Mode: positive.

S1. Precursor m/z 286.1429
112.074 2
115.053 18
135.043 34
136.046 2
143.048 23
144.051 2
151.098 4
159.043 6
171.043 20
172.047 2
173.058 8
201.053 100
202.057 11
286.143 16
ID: C17H19NO3, seen as [M+H]+. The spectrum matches Piperine, O=C(C=CC=Cc1ccc2c(c1)OCO2)N1CCCCC1 (MSI level 2). No standard was run, so an isomer is possible. Compound class: Alkaloids and derivatives. tR 6.0 min.
Fragment ions: 286.143 = C17H20NO3+ (precursor); 201.053 = C12H9O3+; 173.058 = C11H9O2+; 171.043 = C11H7O2+; 159.043 = C10H7O2+; 143.048 = C10H7O+; 135.043 = C8H7O2+; 115.053 = C9H7+; 112.074 = C6H10NO+

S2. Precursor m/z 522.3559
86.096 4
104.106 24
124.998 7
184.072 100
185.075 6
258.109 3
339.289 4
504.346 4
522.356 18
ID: Level 3: LPC 18:1 | C26H52NO7P | [M+H]+. tR 7.2 min.
Fragment ions: 522.356 = C26H53NO7P+ (precursor); 184.072 = C5H15NO4P+; 124.998 = C2H6O4P+; 104.106 = C5H14NO+; 86.096 = C5H12N+

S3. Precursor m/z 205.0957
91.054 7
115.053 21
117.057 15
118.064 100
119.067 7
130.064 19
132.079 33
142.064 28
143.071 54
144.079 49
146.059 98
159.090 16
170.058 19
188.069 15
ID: Neutral formula C11H12N2O2 ([M+H]+); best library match Tryptophan, SMILES NC(Cc1c[nH]c2ccccc12)C(=O)O. Isomers are not excluded. Compound class: Organoheterocyclic compounds > Indoles and derivatives. tR 0.5 min.
Fragment ions: 188.069 = C11H10NO2+; 170.058 = C11H8NO+; 159.090 = C10H11N2+ tryptophan immonium; 146.059 = C9H8NO+; 144.079 = C10H10N+; 142.064 = C10H8N+; 132.079 = C9H10N+; 130.064 = C9H8N+ indolylmethyl (quinolinium); 118.064 = C8H8N+; 115.053 = C9H7+; 91.054 = C7H7+

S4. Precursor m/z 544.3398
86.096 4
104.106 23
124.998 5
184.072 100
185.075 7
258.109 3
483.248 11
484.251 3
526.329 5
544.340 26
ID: lysophosphatidylcholine; LPC 20:4; C28H50NO7P; [M+H]+. tR 6.8 min.
Fragment ions: 544.340 = C28H51NO7P+ (precursor); 526.329 = C28H49NO6P+; 184.072 = C5H15NO4P+; 124.998 = C2H6O4P+; 104.106 = C5H14NO+

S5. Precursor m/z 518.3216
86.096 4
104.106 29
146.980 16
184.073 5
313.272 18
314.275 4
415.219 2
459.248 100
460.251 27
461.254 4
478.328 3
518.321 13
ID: C24H50NO7P, [M+Na]+: LPC 16:0 or an isomer (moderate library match). (lysophosphatidylcholine). tR 7.0 min.
Fragment ions: 518.321 = C24H50NNaO7P+ (precursor); 459.248 = C21H41NaO7P+; 415.219 = C19H37NaO6P+; 313.272 = C19H37O3+; 146.980 = C2H5NaO4P+; 104.106 = C5H14NO+; 86.096 = C5H12N+

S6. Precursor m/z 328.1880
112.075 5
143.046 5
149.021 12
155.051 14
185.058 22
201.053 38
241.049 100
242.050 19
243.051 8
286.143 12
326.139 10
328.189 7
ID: Not annotated. tR 6.2 min.

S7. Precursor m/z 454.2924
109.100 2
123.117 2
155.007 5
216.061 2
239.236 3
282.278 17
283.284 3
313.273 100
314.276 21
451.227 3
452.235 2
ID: lysophosphatidylethanolamine; LPE 16:0; C21H44NO7P; [M+H]+. Branching and the place of the chain on the backbone are not determined. tR 7.0 min.
Fragment ions: 313.273 = C19H37O3+; 282.278 = C18H36NO+

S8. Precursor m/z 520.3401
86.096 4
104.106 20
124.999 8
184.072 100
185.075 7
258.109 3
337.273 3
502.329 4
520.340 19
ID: Level 3: LPC 18:2 | C26H50NO7P | [M+H]+. Double-bond position and branching are not determined. tR 6.8 min.
Fragment ions: 520.340 = C26H51NO7P+ (precursor); 502.329 = C26H49NO6P+; 184.072 = C5H15NO4P+; 124.999 = C2H6O4P+; 104.106 = C5H14NO+; 86.096 = C5H12N+

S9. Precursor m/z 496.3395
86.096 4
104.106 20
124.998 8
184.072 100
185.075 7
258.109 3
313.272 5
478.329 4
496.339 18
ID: lysophosphatidylcholine; LPC 16:0; C24H50NO7P; [M+H]+. tR 7.0 min.
Fragment ions: 496.339 = C24H51NO7P+ (precursor); 478.329 = C24H49NO6P+; 313.272 = C19H37O3+; 184.072 = C5H15NO4P+; 124.998 = C2H6O4P+; 104.106 = C5H14NO+

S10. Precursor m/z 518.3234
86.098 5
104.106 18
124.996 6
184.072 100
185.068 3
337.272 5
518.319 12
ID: Level 3: LPC 18:3 | C26H48NO7P | [M+H]+. Double-bond position and branching are not determined. tR 6.5 min.
Fragment ions: 518.319 = C26H49NO7P+ (precursor); 337.272 = C21H37O3+; 184.072 = C5H15NO4P+; 104.106 = C5H14NO+

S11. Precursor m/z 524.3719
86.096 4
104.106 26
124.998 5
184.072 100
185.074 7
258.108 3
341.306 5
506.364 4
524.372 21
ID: Level 3: LPC 18:0 | C26H54NO7P | [M+H]+. The spectrum gives chain length, not branching or attachment site. tR 7.7 min.
Fragment ions: 524.372 = C26H55NO7P+ (precursor); 184.072 = C5H15NO4P+; 124.998 = C2H6O4P+; 104.106 = C5H14NO+

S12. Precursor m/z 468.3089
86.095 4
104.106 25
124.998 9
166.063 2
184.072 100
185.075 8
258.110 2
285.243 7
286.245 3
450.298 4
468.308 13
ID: lysophosphatidylcholine; LPC 14:0; C22H46NO7P; [M+H]+. The spectrum gives chain length, not branching or attachment site. tR 6.4 min.
Fragment ions: 468.308 = C22H47NO7P+ (precursor); 184.072 = C5H15NO4P+; 124.998 = C2H6O4P+; 104.106 = C5H14NO+; 86.095 = C5H12N+

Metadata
Source given for the study: food metagenome
Mass spectrometer: maXis
Setting: solid material, frozen
Material: Turkey_NFS
Method: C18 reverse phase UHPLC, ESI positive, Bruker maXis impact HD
Extract: ethanol-water (19:1)
Title: GFOP - Food - Beverage - Data set 1
Accession: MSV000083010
